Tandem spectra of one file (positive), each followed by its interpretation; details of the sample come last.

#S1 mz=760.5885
75.8855/109
184.0721/999
186.1036/90
200.9544/113
205.1013/113 = C16H13+
230.9864/104
259.0553/113
263.0864/92
283.2602/93
285.8087/93
323.1289/125
330.9299/111
336.1397/113
352.8073/109
452.7471/107
463.6960/107
466.5256/95
503.2904/120
577.5301/92
619.0577/93
758.6049/95
760.5911/139 = C42H83NO8P+ precursor
Result: Lipid: PC 34:1 (C42H82NO8P, [M+H]+). Observed at 9.6 min.

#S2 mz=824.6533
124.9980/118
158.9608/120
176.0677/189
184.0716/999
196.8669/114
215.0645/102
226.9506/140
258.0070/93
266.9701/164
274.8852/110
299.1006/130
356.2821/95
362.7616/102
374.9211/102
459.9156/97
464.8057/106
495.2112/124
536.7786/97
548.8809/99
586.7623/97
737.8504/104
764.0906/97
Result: Lipid: PC O-40:4 (C48H90NO7P, [M+H]+). Observed at 9.1 min.

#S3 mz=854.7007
124.9959/103
135.0032/119
176.0679/93
184.0721/999
185.0830/117 = C12H11NO+•
190.9186/114
206.8877/110
211.0420/107
327.0220/80
473.9843/79
517.9396/77
538.2448/91
542.7278/89
546.4344/101
546.7319/108
553.1886/112
632.1305/105
656.8531/84
657.1436/82
707.1763/77
710.2510/98
854.7084/103 = C50H97NO7P+ precursor
Result: Level 3: PC O-42:3 | C50H96NO7P | [M+H]+. Only the total of carbons and double bonds is known. Observed at 7.9 min.

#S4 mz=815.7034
66.9140/129
171.9899/116
184.0727/999
185.0730/263
186.0767/129
207.9947/344
218.9270/155
222.9812/105
226.9498/149
262.9416/116
281.2432/121
287.2694/125 = C16H35N2O2+
288.9532/114
410.2679/114
426.2531/116
441.8458/114
475.2788/153
527.6662/108
542.6718/112
557.4933/110
671.7468/142
731.4979/129
Result: SM 42:1;O2, C47H95N2O6P, [M+H]+; sphingomyelin by its class-specific fragments. Observed at 9.4 min.

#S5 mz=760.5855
125.0003/100 = C2H6O4P+
135.0082/103
184.0714/999
184.1078/102
185.0768/117
190.0131/88
223.8846/107
284.8084/92
313.8980/103
323.9410/105
337.0191/105
345.1106/88
352.8983/92
358.9778/117
367.3081/95
428.0405/95
464.8831/102
513.2944/100
517.8262/90
563.0695/109
579.8154/119
760.5789/132 = C42H83NO8P+ precursor
Result: Fragments are those of a phosphatidylcholine. Mass fits PC 34:1, C42H82NO8P, as [M+H]+. Observed at 9.7 min.

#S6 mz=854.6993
124.9978/98
153.0268/125
162.0431/101
166.9998/98
184.0729/999
185.0743/114
200.9908/138
244.1293/107 = C8H23NO5P+
302.8177/103
316.0352/109
333.9270/121
340.0358/101
374.3087/110
379.0427/103
448.8507/127
452.8481/101
550.6137/110
593.4736/105
633.7290/112 = C45H93+
720.4679/105
842.4415/100
854.7019/221 = C50H97NO7P+ precursor
Result: Level 3: PC O-42:3 | C50H96NO7P | [M+H]+. Observed at 7.9 min.

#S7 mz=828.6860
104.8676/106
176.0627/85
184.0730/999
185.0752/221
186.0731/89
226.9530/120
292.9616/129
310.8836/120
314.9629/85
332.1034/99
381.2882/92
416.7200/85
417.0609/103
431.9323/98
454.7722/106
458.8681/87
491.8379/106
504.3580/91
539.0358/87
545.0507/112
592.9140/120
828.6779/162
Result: Lipid: PC O-40:2 (C48H94NO7P, [M+H]+). Observed at 8.5 min.

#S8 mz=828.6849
68.9009/184
135.0076/125
183.9972/134
184.0738/999
185.0801/156
221.1179/156 = C13H17O3+
264.0936/116
337.0992/120
365.1015/165
366.8319/143
370.7334/120
371.0703/127
396.0979/120
411.8679/145
435.9610/152
508.9078/131
623.9199/131
642.5686/127
742.6533/127
765.5793/122
826.0337/136
828.6897/143 = C48H95NO7P+ precursor
Result: ether phosphatidylcholine; PC O-40:2; C48H94NO7P; [M+H]+. Only the total of carbons and double bonds is known. Observed at 8.4 min.

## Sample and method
Instrument: maXis
This injection: run type: blank; method: C18 reversed-phase, positive ESI, maXis qTOF
Data set: Cross Sectional CF Sputum Samples
